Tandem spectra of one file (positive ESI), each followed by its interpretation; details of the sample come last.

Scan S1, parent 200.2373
>30%: 200.237 [precursor]
5-30%: 57.070 [C4H9+ (C9H21N lost)], 74.096 [C4H12N+ (C9H18 lost)], 71.085 [C5H11+ (C8H19N lost)], 128.951, 146.961
<5%: 75.100, 55.935, 153.956, 159.158, 85.101 [C6H13+ (C7H17N lost)], 112.933, 73.910, 72.044, 76.932, 81.034, 86.060
Annotation: Ion formula C13H30N+; adduct and structure open. Likely class: Organonitrogen compounds. Elutes at 6.1 min.

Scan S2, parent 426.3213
>30%: 355.263 [C24H35O2+ (H9NO3 lost)], 373.274 [C24H37O3+ (2 H2O + NH3 lost)]
5-30%: 145.101 [C11H13+], 159.117 [C12H15+], 107.085 [C8H11+], 105.070 [C8H9+], 119.086 [C9H11+], 93.070 [C7H9+], 213.164 [C16H21+], 245.153, 337.252 [C24H33O+ (H11NO4 lost)], 95.086 [C7H11+], 133.101 [C10H13+], 81.070 [C6H9+], 131.086 [C10H11+], 185.132 [C14H17+], 55.054 [C4H7+]
<5%: 199.148 [C15H19+]
Annotation: Neutral formula C24H40O5 ([M+NH4]+); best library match cholic acid, SMILES CC(CCC(=O)O)C1CCC2C3C(O)CC4CC(O)CCC4(C)C3CC(O)C12C. Class: Steroids and steroid derivatives. Elutes at 6.1 min.

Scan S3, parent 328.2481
>30%: 189.112 [C9H17O4+ (C9H17N lost)], 275.201 [C18H27O2+ (2 H2O + NH3 lost)], 97.101 [C7H13+], 107.086 [C8H11+], 125.096 [C8H13O+], 55.055 [C4H7+], 69.070 [C5H9+], 83.085 [C6H11+], 79.054 [C6H7+]
5-30%: 67.054 [C5H7+], 81.070 [C6H9+], 93.070 [C7H9+], 105.070 [C8H9+], 293.212, 95.086 [C7H11+], 119.086 [C9H11+], 133.101 [C10H13+ (C8H21NO4 lost)], 91.061
Annotation: Ion C18H34NO4+, likely [M+NH4]+ of C18H30O4; structure open. Elutes at 6.1 min.

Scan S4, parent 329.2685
>30%: 279.232 [C18H31O2+ (CH6O2 lost)], 81.070 [C6H9+], 95.086 [C7H11+], 67.054 [C5H7+], 109.101 [C8H13+], 93.070 [C7H9+]
5-30%: 69.070 [C5H9+], 55.054 [C4H7+], 107.086 [C8H11+], 79.054 [C6H7+], 261.222 [C18H29O+ (CH8O3 lost)], 83.086 [C6H11+], 121.101 [C9H13+], 123.117 [C9H15+], 97.101 [C7H13+], 297.243 [C18H33O3+ (CH4O lost)], 135.117 [C10H15+ (C9H22O4 lost)], 125.096 [C8H13O+]
Annotation: Ion C19H37O4+, likely [M+H]+ of C19H36O4; structure open. Elutes at 6.2 min.

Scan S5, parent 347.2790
>30%: 279.232 [C18H31O2+ (CH8O3 lost)], 81.070 [C6H9+], 95.086 [C7H11+], 67.054 [C5H7+], 109.101 [C8H13+]
5-30%: 261.222 [C18H29O+ (CH10O4 lost)], 69.070 [C5H9+], 93.070 [C7H9+], 121.101 [C9H13+], 55.054 [C4H7+], 79.054 [C6H7+], 107.085 [C8H11+], 135.117 [C10H15+], 123.117 [C9H15+], 83.085 [C6H11+], 297.241, 137.133 [C10H17+], 147.117 [C11H15+]
Annotation: Ion C19H39O5+, likely [M+H]+ of C19H38O5; structure open. Likely class: Fatty Acyls. Elutes at 6.2 min.
Ranked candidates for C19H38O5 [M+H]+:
- methyl 9,10,18-trihydroxyoctadecanoate, COC(=O)CCCCCCCC(O)C(O)CCCCCCCCO 0.04
- 9,18-dihydroxy-10-methoxyoctadecanoic acid, COC(CCCCCCCCO)C(O)CCCCCCCC(=O)O 0.04
- 10,18-dihydroxy-9-methoxyoctadecanoic acid, COC(CCCCCCCC(=O)O)C(O)CCCCCCCCO 0.04
- other 0.88

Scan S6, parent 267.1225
>30%: 121.065 [C8H9O+ (C6H10O4 lost)], 69.034 [C4H5O+ (C10H14O4 lost)], 93.070 [C7H9+ (C7H10O5 lost)]
5-30%: 57.034 [C3H5O+], 85.028 [C4H5O2+ (C10H14O3 lost)], 83.049 [C5H7O+ (C9H12O4 lost)], 61.029 [C2H5O2+], 98.984, 129.055 [C6H9O3+ (C8H10O2 lost)], 147.065 [C6H11O4+ (C8H8O lost)], 111.044 [C6H7O2+ (C8H12O3 lost)], 91.039 [C3H7O3+ (C11H12O2 lost)], 105.070 [C8H9+ (C6H10O5 lost)], 73.028 [C3H5O2+ (C11H14O3 lost)], 55.054 [C4H7+], 99.044 [C5H7O2+ (C9H12O3 lost)]
<5%: 91.065, 81.034 [C5H5O+ (C9H14O4 lost)]
Annotation: Ion formula C14H19O5+; adduct and structure open. Elutes at 6.2 min.
Ranked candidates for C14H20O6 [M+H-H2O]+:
- Cc1ccc(C2OC(CO)C(O)C(C(O)CO)O2)cc1 0.06
- Cc1ccc(C2OCC(O)C(C(O)C(O)CO)O2)cc1 0.06
- other 0.88

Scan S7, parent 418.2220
>30%: 105.070 [C8H9+], 121.065 [C8H9O+]
5-30%: 93.070 [C7H9+], 69.034 [C4H5O+], 387.179 [C21H24N4NaO2+ (CH5N lost)]
<5%: 83.049 [C5H7O+], 147.065 [C5H8N4Na+], 129.055, 267.122 [C13H16N4NaO+ (C9H13NO lost)], 85.028 [C4H5O2+], 111.044
Annotation: Level 4: C22H29N5O2 | [M+Na]+. Elutes at 6.2 min.

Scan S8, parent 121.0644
>30%: 93.070 [C7H9+ (CO lost)]
5-30%: 121.065 [precursor], 95.049 [C6H7O+ (C2H2 lost)], 105.045
<5%: 103.054, 53.039
Annotation: Ion formula C8H9O+; adduct and structure open. Elutes at 6.2 min.

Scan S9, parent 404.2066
>30%: 105.070 [C8H9+], 121.065 [C8H9O+]
5-30%: 93.070 [C7H9+], 69.034 [C4H5O+], 129.055 [C6H9O3+]
<5%: 147.065 [C6H11O4+], 85.028, 267.122, 83.049, 57.034, 387.180
Annotation: Ion C22H30NO6+, likely [M+NH4]+ of C22H26O6; structure open. Elutes at 6.2 min.
Ranked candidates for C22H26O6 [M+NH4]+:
- Cc1ccc(C2OC3COC(c4ccc(C)cc4)OC3C(C(O)CO)O2)cc1 0.47
- Cc1ccc(C2OCC(C(O)C(O)C3COC(c4ccc(C)cc4)O3)O2)cc1 0.09
- Cc1ccccc1C1OC2COC(c3ccccc3C)OC2C(C(O)CO)O1 0.04
- Cc1ccc(C2OCC(C3OC(c4ccc(C)cc4)OC3C(O)CO)O2)cc1 0.03
- other 0.37

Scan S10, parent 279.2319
>30%: 81.070 [C6H9+ (C12H22O2 lost)], 67.054 [C5H7+], 95.086 [C7H11+ (C11H20O2 lost)], 279.232 [precursor], 109.101 [C8H13+ (C10H18O2 lost)]
5-30%: 93.070 [C7H9+ (C11H22O2 lost)], 69.070 [C5H9+], 79.054 [C6H7+], 261.221 [C18H29O+ (H2O lost)], 55.054 [C4H7+], 107.085 [C8H11+ (C10H20O2 lost)], 121.101 [C9H13+ (C9H18O2 lost)], 83.085 [C6H11+ (C12H20O2 lost)], 123.117 [C9H15+ (C9H16O2 lost)], 135.117 [C10H15+ (C8H16O2 lost)], 105.070 [C8H9+ (C10H22O2 lost)], 147.117 [C11H15+ (C7H16O2 lost)], 97.065 [C6H9O+ (C12H22O lost)]
Annotation: Ion formula C18H31O2+; adduct and structure open. Likely class: Fatty Acyls. Elutes at 6.3 min.

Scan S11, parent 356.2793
>30%: 356.279 [precursor]
5-30%: 81.070 [C6H9+], 60.045 [C2H6NO+], 95.085 [C7H11+], 67.054 [C5H7+], 314.269 [C18H36NO3+ (C2H2O lost)], 109.101 [C8H13+], 296.258 [C18H34NO2+ (C2H4O2 lost)], 93.070 [C7H9+], 69.070 [C5H9+], 55.055 [C4H7+]
<5%: 123.117 [C9H15+], 158.154 [C9H20NO+ (C11H18O3 lost)], 79.054 [C6H7+], 107.085 [C8H11+], 154.123 [C9H16NO+], 121.101 [C9H13+], 119.085 [C9H11+]
Annotation: Ion formula C20H38NO4+; adduct and structure open. Elutes at 6.3 min.

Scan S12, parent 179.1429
>30%: 179.143 [precursor], 81.070 [C6H9+ (C6H10O lost)], 161.133 [C12H17+ (H2O lost)], 95.086 [C7H11+ (C5H8O lost)]
5-30%: 67.054 [C5H7+ (C7H12O lost)], 93.070 [C7H9+ (C5H10O lost)], 119.085 [C9H11+ (C3H8O lost)], 133.101 [C10H13+ (C2H6O lost)], 105.070 [C8H9+ (C4H10O lost)], 135.117 [C10H15+ (C2H4O lost)], 79.054 [C6H7+ (C6H12O lost)], 97.065 [C6H9O+ (C6H10 lost)], 99.080 [C6H11O+ (C6H8 lost)], 57.034 [C3H5O+ (C9H14 lost)], 107.086 [C8H11+ (C4H8O lost)], 121.101 [C9H13+ (C3H6O lost)], 109.101 [C8H13+ (C4H6O lost)], 55.055 [C4H7+ (C8H12O lost)]
Annotation: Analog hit: 12-Hydroxy lauric acid | O=C(O)CCCCCCCCCCCO | [M+H-2H2O]+ | delta -2.0157 | -H2. (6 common, 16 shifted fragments) Ion formula C12H19O+. The link is tentative. Elutes at 6.3 min.

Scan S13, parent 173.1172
>30%: 67.054 [C5H7+ (C4H10O3 lost)], 109.101 [C8H13+ (CH2O2 + H2O lost)]
5-30%: 81.070 [C6H9+ (C3H8O3 lost)], 55.055 [C4H7+ (C5H10O3 lost)], 86.096, 131.086, 173.117 [precursor], 83.085 [C6H11+ (C3H6O3 lost)], 59.049 [C3H7O+ (C6H10O2 lost)], 95.085 [C7H11+ (C2H6O3 lost)]
<5%: 119.086 [C9H11+ (3 H2O lost)], 71.049, 57.034, 85.065
Annotation: Ion formula C9H17O3+; adduct and structure open. Elutes at 6.4 min.

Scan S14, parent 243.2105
>30%: 243.211 [precursor]
5-30%: 161.133 [C12H17+ (C6H10 lost)], 121.101 [C9H13+ (C9H14 lost)], 147.117 [C11H15+ (C7H12 lost)], 131.086 [C10H11+ (C8H16 lost)], 133.101 [C10H13+ (C8H14 lost)], 67.054 [C5H7+ (C13H20 lost)], 95.086 [C7H11+ (C11H16 lost)], 145.101 [C11H13+ (C7H14 lost)], 105.070 [C8H9+ (C10H18 lost)], 81.070 [C6H9+ (C12H18 lost)], 93.070 [C7H9+ (C11H18 lost)], 173.132 [C13H17+ (C5H10 lost)], 119.086 [C9H11+ (C9H16 lost)], 135.117 [C10H15+ (C8H12 lost)], 159.117 [C12H15+ (C6H12 lost)], 79.054 [C6H7+ (C12H20 lost)], 187.148 [C14H19+ (C4H8 lost)]
Annotation: Ion formula C18H27+; adduct and structure open. Elutes at 6.4 min.

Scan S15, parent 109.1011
>30%: 67.054 [C5H7+ (C3H6 lost)], 109.101 [precursor]
5-30%: 81.070 [C6H9+ (C2H4 lost)], 55.054 [C4H7+ (C4H6 lost)]
<5%: 79.054 [C6H7+ (C2H6 lost)], 69.070
Annotation: Ion formula C8H13+; adduct and structure open. Elutes at 6.4 min.

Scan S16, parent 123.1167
>30%: 81.070 [C6H9+ (C3H6 lost)], 67.054 [C5H7+ (C4H8 lost)]
5-30%: 123.117 [precursor], 55.055 [C4H7+ (C5H8 lost)], 79.054 [C6H7+ (C3H8 lost)], 95.085 [C7H11+ (C2H4 lost)]
Annotation: Ion formula C9H15+; adduct and structure open. Elutes at 6.4 min.

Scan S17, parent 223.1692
>30%: 95.086 [C7H11+ (C7H12O2 lost)], 81.070 [C6H9+ (C8H14O2 lost)], 67.054 [C5H7+ (C9H16O2 lost)], 109.101 [C8H13+ (C6H10O2 lost)], 223.170 [precursor]
5-30%: 107.086 [C8H11+ (C6H12O2 lost)], 79.054 [C6H7+ (C8H16O2 lost)], 121.101 [C9H13+ (C5H10O2 lost)], 187.148 [C14H19+ (2 H2O lost)], 93.070 [C7H9+ (C7H14O2 lost)], 205.159 [C14H21O+ (H2O lost)], 58.065, 163.149 [C12H19+ (C2H4O2 lost)], 69.070 [C5H9+ (C9H14O2 lost)], 123.117 [C9H15+ (C5H8O2 lost)], 145.102 [C11H13+ (C3H10O2 lost)], 55.054 [C4H7+ (C10H16O2 lost)], 120.052
Annotation: Ion formula C14H23O2+; adduct and structure open. Elutes at 6.4 min.

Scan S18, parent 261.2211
>30%: 261.221 [precursor], 121.101 [C9H13+ (C9H16O lost)], 93.070 [C7H9+ (C11H20O lost)]
5-30%: 81.070 [C6H9+ (C12H20O lost)], 95.086 [C7H11+ (C11H18O lost)], 67.054 [C5H7+ (C13H22O lost)], 135.117 [C10H15+ (C8H14O lost)], 79.054 [C6H7+ (C12H22O lost)], 243.210 [C18H27+ (H2O lost)], 107.085 [C8H11+ (C10H18O lost)], 147.117 [C11H15+ (C7H14O lost)], 161.132 [C12H17+ (C6H12O lost)], 105.070 [C8H9+ (C10H20O lost)], 133.101 [C10H13+ (C8H16O lost)], 119.086 [C9H11+ (C9H18O lost)], 131.086 [C10H11+ (C8H18O lost)], 145.101 [C11H13+ (C7H16O lost)], 69.070 [C5H9+ (C13H20O lost)]
Annotation: Ion formula C18H29O+; adduct and structure open. Elutes at 6.4 min.

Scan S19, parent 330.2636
>30%: 71.086 [C5H11+], 99.080 [C6H11O+], 277.216 [C18H29O2+ (2 H2O + NH3 lost)], 151.112 [C10H15O+ (C8H21NO3 lost)], 179.143 [C12H19O+ (C6H17NO3 lost)], 189.112 [C9H17O4+ (C9H19N lost)], 81.070 [C6H9+]
5-30%: 55.054 [C4H7+], 295.227 [C18H31O3+ (H2O + NH3 lost)], 95.085 [C7H11+], 67.054 [C5H7+], 97.101 [C7H13+], 161.132 [C12H17+ (C6H19NO4 lost)], 125.096 [C8H13O+], 79.054 [C6H7+], 83.085 [C6H11+], 163.112 [C11H15O+ (C7H21NO3 lost)], 93.070 [C7H9+]
Annotation: Ion formula C18H36NO4+; adduct and structure open. Elutes at 6.4 min.

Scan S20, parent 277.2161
>30%: 277.216 [precursor], 93.070 [C7H9+ (C11H20O2 lost)], 79.054 [C6H7+ (C12H22O2 lost)]
5-30%: 71.086 [C5H11+], 81.070 [C6H9+ (C12H20O2 lost)], 107.086 [C8H11+ (C10H18O2 lost)], 99.080 [C6H11O+ (C12H18O lost)], 67.054 [C5H7+], 163.112 [C11H15O+ (C7H14O lost)], 135.117 [C10H15+ (C8H14O2 lost)], 95.085 [C7H11+ (C11H18O2 lost)], 121.101 [C9H13+ (C9H16O2 lost)], 105.070 [C8H9+ (C10H20O2 lost)], 259.205 [C18H27O+ (H2O lost)], 55.054 [C4H7+], 69.070 [C5H9+], 151.112 [C10H15O+ (C8H14O lost)], 149.133 [C11H17+ (C7H12O2 lost)]
Annotation: Ion formula C18H29O2+; adduct and structure open. Elutes at 6.4 min.

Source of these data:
Organism: Mus musculus
Instrument: Q Exactive
Extract: 70% methanol
Material: feces
Genotype: heterozygous Baat knockout
Title: BAAT knockout mouse metabolome
